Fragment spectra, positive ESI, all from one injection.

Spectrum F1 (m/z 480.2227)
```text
93.0338 4.6% [C6H5O+]
121.0649 2.9%
125.0596 2.9%
149.0594 14.5% [C9H9O2+]
153.0907 7.1% [C9H13O2+]
163.0387 1.0%
167.0700 1.1%
177.0543 21.7% [C10H9O3+]
181.0855 19.8% [C10H13O3+]
191.0699 1.6%
195.0646 1.2%
209.0804 100.0% [C11H13O4+]
210.0882 2.3%
```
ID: Likely formula C24H30O9 ([M+NH4]+, ion C24H34NO9+). (p = 0.97). Retention 4.1 min.

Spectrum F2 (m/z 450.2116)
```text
93.0338 4.9% [C6H5O+]
121.0648 2.2%
125.0597 1.8%
137.0595 1.7%
147.0437 3.1%
149.0596 11.5% [C9H9O2+]
153.0907 5.3% [C9H13O2+]
177.0542 17.5% [C10H9O3+]
179.0696 2.9%
181.0854 17.4% [C10H13O3+]
209.0804 100.0% [C11H13O4+]
339.1229 1.3%
```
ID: Likely formula C23H28O8 ([M+NH4]+, ion C23H32NO8+). (p = 0.98). Retention 4.2 min.

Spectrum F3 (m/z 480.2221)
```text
93.0338 5.0% [C6H5O+]
106.0417 1.1%
121.0646 3.0%
125.0595 2.9%
149.0594 12.6% [C9H9O2+]
151.0750 2.1%
153.0902 5.2% [C9H13O2+]
163.0388 1.3%
167.0698 1.1%
177.0543 21.0% [C10H9O3+]
181.0857 17.5% [C10H13O3+]
191.0695 1.4%
195.0650 1.4%
209.0805 100.0% [C11H13O4+]
210.0889 1.2%
```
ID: Likely formula C24H30O9 ([M+NH4]+, ion C24H34NO9+). (p = 0.97). Retention 4.1 min.

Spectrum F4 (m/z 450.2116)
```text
93.0337 4.8% [C6H5O+]
121.0650 2.3%
125.0596 2.2%
137.0594 1.6%
147.0437 3.0%
149.0595 12.9% [C9H9O2+]
151.0754 2.0%
153.0907 6.7% [C9H13O2+]
177.0543 19.2% [C10H9O3+]
179.0703 3.1%
181.0856 18.8% [C10H13O3+]
191.0700 1.3%
209.0804 100.0% [C11H13O4+]
339.1229 2.2%
```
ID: Likely formula C23H28O8 ([M+NH4]+, ion C23H32NO8+). (p = 0.98). Retention 4.1 min.

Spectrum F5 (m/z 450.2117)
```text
93.0338 4.6% [C6H5O+]
106.0415 1.1%
121.0648 3.0%
125.0596 2.5%
137.0594 1.6%
147.0438 3.0%
149.0595 13.1% [C9H9O2+]
151.0752 1.4%
153.0907 6.2% [C9H13O2+]
177.0543 18.5% [C10H9O3+]
179.0699 2.7%
181.0856 19.2% [C10H13O3+]
191.0701 1.1%
209.0804 100.0% [C11H13O4+]
339.1219 2.0%
```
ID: Likely formula C23H28O8 ([M+NH4]+, ion C23H32NO8+). (p = 0.98). Retention 4.1 min.

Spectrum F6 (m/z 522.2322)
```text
93.0337 5.9% [C6H5O+]
106.0415 1.8%
121.0648 4.2% [C8H9O+]
125.0602 3.3%
149.0595 18.4% [C9H9O2+]
153.0908 9.4% [C9H13O2+]
177.0543 25.1% [C10H9O3+]
181.0856 22.8% [C10H13O3+]
191.0699 2.1%
209.0805 100.0% [C11H13O4+]
210.0877 1.5%
251.0911 2.9%
252.1004 1.3%
369.1329 5.1%
401.1593 2.8%
```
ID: Likely formula C26H32O10 ([M+NH4]+, ion C26H36NO10+). (p = 0.96). Retention 4.1 min.

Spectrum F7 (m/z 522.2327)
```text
56.9153 1.1%
75.0444 1.3%
76.9581 1.2%
93.0339 5.4% [C6H5O+]
106.0415 2.3%
121.0652 3.9%
125.0600 4.0%
140.9451 1.4%
149.0595 18.7% [C9H9O2+]
153.0909 11.1% [C9H13O2+]
177.0544 21.8% [C10H9O3+]
181.0856 24.3% [C10H13O3+]
191.0703 3.0%
209.0805 100.0% [C11H13O4+]
251.0909 2.2%
252.0959 1.4%
369.1329 5.8%
```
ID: Likely formula C26H32O10 ([M+NH4]+, ion C26H36NO10+). (p = 0.96). Retention 4.1 min.

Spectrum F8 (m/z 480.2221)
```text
93.0338 4.6% [C6H5O+]
106.0415 1.2%
121.0648 3.3%
125.0596 2.6%
149.0595 14.2% [C9H9O2+]
151.0752 1.2%
153.0907 7.1% [C9H13O2+]
163.0387 1.2%
167.0699 1.2%
177.0543 22.0% [C10H9O3+]
181.0856 20.3% [C10H13O3+]
191.0700 1.9%
195.0648 1.3%
209.0804 100.0% [C11H13O4+]
210.0882 2.3%
```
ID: Likely formula C24H30O9 ([M+NH4]+, ion C24H34NO9+). (p = 0.97). Retention 4.1 min.

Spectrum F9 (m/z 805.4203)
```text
69.0705 13.2% [C5H9+]
85.0288 26.5% [C4H5O2+]
97.0287 8.6% [C5H5O2+]
109.0649 7.9% [C7H9O+]
115.0753 20.3% [C6H11O2+]
127.0388 10.2% [C6H7O3+]
145.0492 15.0% [C6H9O4+]
145.1008 6.1% [C11H13+]
167.1064 10.6% [C10H15O2+]
237.1640 6.8% [C18H21+]
265.1580 24.6% [C19H21O+]
283.1690 31.1% [C19H23O2+]
301.1791 40.9% [C19H25O3+]
303.1953 7.3% [C19H27O3+]
319.1896 100.0% [C19H27O4+]
331.2262 9.6% [C21H31O3+]
385.2721 5.0% [C25H37O3+]
427.2847 7.7% [C27H39O4+]
445.2934 16.3% [C27H41O5+]
463.3043 9.9% [C27H43O6+]
481.3157 28.2% [C27H45O7+]
643.3654 24.1%
```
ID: Likely formula C39H64O17 ([M+H]+, ion C39H65O17+). (p = 0.94). Retention 4.1 min.

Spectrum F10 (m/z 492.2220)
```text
56.0501 2.5%
74.0606 29.7%
93.0337 4.7% [C6H5O+]
106.0416 1.5%
121.0649 3.1%
125.0598 2.5%
149.0594 12.2% [C9H9O2+]
151.0748 1.2%
153.0907 7.5% [C9H13O2+]
177.0544 20.8% [C10H9O3+]
181.0855 20.3% [C10H13O3+]
191.0701 1.6%
193.0858 3.8%
207.1013 1.8%
209.0805 100.0% [C11H13O4+]
339.1211 5.7%
369.1349 1.0%
```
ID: The ion is C25H34NO9+. (p = 0.97). Retention 4.1 min.

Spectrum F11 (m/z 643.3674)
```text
69.0705 11.7% [C5H9+]
85.0289 19.2% [C4H5O2+]
97.0650 6.6% [C6H9O+]
109.0649 7.4% [C7H9O+]
115.0753 18.8% [C6H11O2+]
127.0389 6.7% [C6H7O3+]
145.0485 6.6%
145.1009 4.7% [C11H13+]
147.1165 8.9% [C11H15+]
167.1064 14.1% [C10H15O2+]
237.1626 9.0%
247.1466 4.9%
255.1733 4.6% [C18H23O+]
265.1581 33.7% [C19H21O+]
283.1686 39.5% [C19H23O2+]
301.1791 41.0% [C19H25O3+]
313.2161 5.7% [C21H29O2+]
319.1896 55.2% [C19H27O4+]
331.2276 8.9% [C21H31O3+]
337.2013 4.4% [C19H29O5+]
481.3151 100.0% [C27H45O7+]
643.3663 10.3% [precursor]
```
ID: Likely formula C33H54O12 ([M+H]+, ion C33H55O12+). Likely class: Steroids and steroid derivatives. (p = 0.99). Retention 4.1 min.

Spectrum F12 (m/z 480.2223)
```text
93.0339 4.2% [C6H5O+]
106.0416 1.6%
121.0650 2.5%
125.0596 2.5%
149.0595 15.5% [C9H9O2+]
151.0753 1.2%
153.0907 7.2% [C9H13O2+]
163.0388 1.4%
167.0698 1.0%
177.0543 21.1% [C10H9O3+]
181.0855 18.9% [C10H13O3+]
191.0697 1.6%
209.0805 100.0% [C11H13O4+]
210.0885 3.0%
```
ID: Likely formula C24H30O9 ([M+NH4]+, ion C24H34NO9+). (p = 0.97). Retention 4.2 min.

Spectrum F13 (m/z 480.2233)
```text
93.0338 4.7% [C6H5O+]
121.0648 3.1%
125.0596 2.6%
149.0595 13.0% [C9H9O2+]
151.0750 1.1%
153.0907 6.6% [C9H13O2+]
163.0387 1.2%
167.0699 1.1%
177.0543 20.8% [C10H9O3+]
181.0855 19.5% [C10H13O3+]
191.0700 1.5%
209.0804 100.0% [C11H13O4+]
210.0882 2.2%
```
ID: Likely formula C24H30O9 ([M+NH4]+, ion C24H34NO9+). (p = 0.97). Retention 4.1 min.

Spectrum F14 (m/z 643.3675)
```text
69.0705 13.8% [C5H9+]
85.0286 19.7% [C4H5O2+]
97.0289 6.9% [C5H5O2+]
97.0652 10.7% [C6H9O+]
109.0647 8.9% [C7H9O+]
115.0751 21.7% [C6H11O2+]
127.0389 5.7% [C6H7O3+]
145.0491 9.4% [C6H9O4+]
145.1011 6.6% [C11H13+]
147.1168 5.7% [C11H15+]
167.1057 18.0%
237.1623 9.7%
247.1492 6.5% [C19H19+]
265.1584 36.1% [C19H21O+]
283.1686 38.0% [C19H23O2+]
301.1787 48.8% [C19H25O3+]
313.2144 5.3%
319.1897 63.0% [C19H27O4+]
331.2261 9.5% [C21H31O3+]
337.2001 5.3% [C19H29O5+]
481.3148 100.0% [C27H45O7+]
643.3658 8.8% [precursor]
```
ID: Likely formula C33H54O12 ([M+H]+, ion C33H55O12+). (p = 0.99). Retention 4.1 min.

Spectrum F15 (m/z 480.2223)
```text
93.0338 4.4% [C6H5O+]
106.0414 1.4%
121.0648 3.2%
125.0596 2.7%
149.0595 14.5% [C9H9O2+]
151.0753 1.2%
153.0907 7.3% [C9H13O2+]
163.0386 1.2%
167.0699 1.2%
177.0543 21.9% [C10H9O3+]
181.0855 20.1% [C10H13O3+]
191.0702 1.5%
195.0646 1.2%
209.0804 100.0% [C11H13O4+]
210.0882 2.2%
```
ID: Likely formula C24H30O9 ([M+NH4]+, ion C24H34NO9+). (p = 0.97). Retention 4.1 min.

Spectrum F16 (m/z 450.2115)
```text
93.0339 4.7% [C6H5O+]
119.0490 2.3%
121.0650 2.4%
125.0596 1.8%
137.0603 1.9%
147.0439 4.1% [C9H7O2+]
149.0595 11.0% [C9H9O2+]
151.0750 2.0%
153.0908 7.6% [C9H13O2+]
177.0542 20.6% [C10H9O3+]
179.0704 4.5% [C10H11O3+]
181.0856 18.6% [C10H13O3+]
191.0705 1.2%
205.0855 1.9%
209.0804 100.0% [C11H13O4+]
339.1227 1.7%
427.3003 1.0%
```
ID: Likely formula C23H28O8 ([M+NH4]+, ion C23H32NO8+). (p = 0.98). Retention 4.1 min.

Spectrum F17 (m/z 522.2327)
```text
93.0338 6.7% [C6H5O+]
106.0415 1.9%
121.0649 4.5% [C8H9O+]
125.0597 3.8%
149.0594 17.9% [C9H9O2+]
153.0907 7.7% [C9H13O2+]
177.0543 24.8% [C10H9O3+]
181.0856 24.5% [C10H13O3+]
191.0699 2.1%
209.0804 100.0% [C11H13O4+]
251.0911 2.3%
252.0994 1.5%
369.1324 4.9%
401.1587 2.4%
```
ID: Likely formula C26H32O10 ([M+NH4]+, ion C26H36NO10+). (p = 0.96). Retention 4.1 min.

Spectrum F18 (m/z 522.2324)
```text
93.0338 6.4% [C6H5O+]
106.0414 1.5%
121.0648 4.4% [C8H9O+]
125.0595 2.9%
149.0594 18.2% [C9H9O2+]
151.0750 1.4%
153.0908 9.5% [C9H13O2+]
177.0543 25.0% [C10H9O3+]
181.0856 25.3% [C10H13O3+]
191.0698 1.9%
209.0804 100.0% [C11H13O4+]
210.0882 1.3%
251.0907 2.9%
252.0983 1.4%
369.1327 5.5%
401.1573 2.2%
```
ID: Likely formula C26H32O10 ([M+NH4]+, ion C26H36NO10+). (p = 0.96). Retention 4.1 min.

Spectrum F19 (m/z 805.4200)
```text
85.0287 31.2% [C4H5O2+]
97.0281 8.5% [C5H5O2+]
97.0655 5.6% [C6H9O+]
98.9110 5.4%
109.0653 11.0% [C7H9O+]
115.0754 22.7% [C6H11O2+]
127.0384 14.4% [C6H7O3+]
145.0499 14.7% [C6H9O4+]
167.1067 16.3% [C10H15O2+]
237.1634 8.6% [C18H21+]
265.1581 25.2% [C19H21O+]
283.1685 36.5% [C19H23O2+]
301.1785 43.3%
319.1899 100.0% [C19H27O4+]
331.2261 9.4% [C21H31O3+]
385.2718 6.9%
427.2835 7.8% [C27H39O4+]
445.2933 18.6% [C27H41O5+]
463.3039 12.7% [C27H43O6+]
481.3141 54.7% [C27H45O7+]
544.7444 6.0%
643.3641 22.4%
```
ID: Likely formula C39H64O17 ([M+H]+, ion C39H65O17+). (p = 0.94). Retention 4.1 min.

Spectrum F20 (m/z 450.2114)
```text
93.0339 3.8%
106.0414 1.4%
119.0487 1.0%
121.0645 2.0%
125.0597 2.0%
137.0594 1.6%
147.0437 2.0%
149.0596 10.4% [C9H9O2+]
151.0755 2.2%
153.0905 4.6% [C9H13O2+]
177.0543 15.9% [C10H9O3+]
179.0697 3.9%
181.0856 15.6% [C10H13O3+]
191.0694 1.2%
205.0856 1.3%
209.0805 100.0% [C11H13O4+]
339.1230 1.9%
```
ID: Likely formula C23H28O8 ([M+NH4]+, ion C23H32NO8+). (p = 0.98). Retention 4.2 min.

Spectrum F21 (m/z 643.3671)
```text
69.0705 14.7% [C5H9+]
85.0289 22.5% [C4H5O2+]
97.0286 7.1% [C5H5O2+]
97.0650 6.5% [C6H9O+]
109.0649 6.6% [C7H9O+]
115.0754 25.1% [C6H11O2+]
127.0392 9.6% [C6H7O3+]
145.0494 8.3% [C6H9O4+]
145.1010 6.1% [C11H13+]
147.1164 9.9% [C11H15+]
167.1062 15.8% [C10H15O2+]
237.1637 6.8% [C18H21+]
247.1482 5.0% [C19H19+]
255.1738 5.6% [C18H23O+]
265.1584 33.1% [C19H21O+]
283.1688 40.8% [C19H23O2+]
301.1793 43.8% [C19H25O3+]
319.1898 65.9% [C19H27O4+]
331.2262 10.0% [C21H31O3+]
445.2939 5.2% [C27H41O5+]
481.3153 100.0% [C27H45O7+]
643.3693 10.6% [precursor]
```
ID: Likely formula C33H54O12 ([M+H]+, ion C33H55O12+). (p = 0.99). Retention 4.1 min.

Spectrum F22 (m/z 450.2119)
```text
93.0339 4.0% [C6H5O+]
119.0489 1.4%
121.0649 3.8%
125.0598 2.8%
137.0595 1.6%
147.0439 3.9%
149.0593 11.4% [C9H9O2+]
151.0758 1.2%
153.0907 5.6% [C9H13O2+]
177.0545 17.5% [C10H9O3+]
179.0701 3.9%
181.0856 18.8% [C10H13O3+]
191.0697 1.5%
209.0805 100.0% [C11H13O4+]
339.1229 1.3%
```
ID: Likely formula C23H28O8 ([M+NH4]+, ion C23H32NO8+). (p = 0.98). Retention 4.1 min.

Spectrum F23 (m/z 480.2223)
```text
93.0338 4.4% [C6H5O+]
121.0646 2.8%
125.0598 2.4%
149.0596 12.1% [C9H9O2+]
151.0752 1.0%
153.0906 6.6% [C9H13O2+]
167.0700 1.3%
177.0542 19.9% [C10H9O3+]
181.0855 20.3% [C10H13O3+]
191.0700 1.5%
195.0654 1.6%
209.0805 100.0% [C11H13O4+]
210.0874 1.5%
```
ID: Likely formula C24H30O9 ([M+NH4]+, ion C24H34NO9+). (p = 0.96). Retention 4.2 min.

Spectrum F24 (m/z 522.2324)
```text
93.0338 6.6% [C6H5O+]
106.0416 2.0%
121.0647 4.5% [C8H9O+]
125.0596 4.1% [C7H9O2+]
149.0595 18.8% [C9H9O2+]
151.0752 1.5%
153.0907 8.5% [C9H13O2+]
177.0543 25.4% [C10H9O3+]
181.0856 25.1% [C10H13O3+]
191.0700 2.4%
209.0804 100.0% [C11H13O4+]
210.0879 1.1%
251.0910 2.1%
252.0987 1.6%
369.1325 5.6%
401.1583 2.5%
```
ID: Likely formula C26H32O10 ([M+NH4]+, ion C26H36NO10+). (p = 0.96). Retention 4.2 min.

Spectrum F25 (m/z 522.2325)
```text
89.0600 1.0%
93.0338 6.1% [C6H5O+]
106.0416 1.8%
121.0648 4.5% [C8H9O+]
125.0596 3.6%
149.0595 19.8% [C9H9O2+]
151.0753 1.7%
153.0908 8.5% [C9H13O2+]
177.0543 24.6% [C10H9O3+]
181.0856 24.7% [C10H13O3+]
191.0696 2.1%
209.0804 100.0% [C11H13O4+]
251.0905 2.5%
252.0996 1.4%
369.1324 6.1%
401.1583 2.8%
```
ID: Likely formula C26H32O10 ([M+NH4]+, ion C26H36NO10+). (p = 0.96). Retention 4.1 min.

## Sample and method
Organism: Clivia miniata
MS platform: Orbitrap Fusion
Study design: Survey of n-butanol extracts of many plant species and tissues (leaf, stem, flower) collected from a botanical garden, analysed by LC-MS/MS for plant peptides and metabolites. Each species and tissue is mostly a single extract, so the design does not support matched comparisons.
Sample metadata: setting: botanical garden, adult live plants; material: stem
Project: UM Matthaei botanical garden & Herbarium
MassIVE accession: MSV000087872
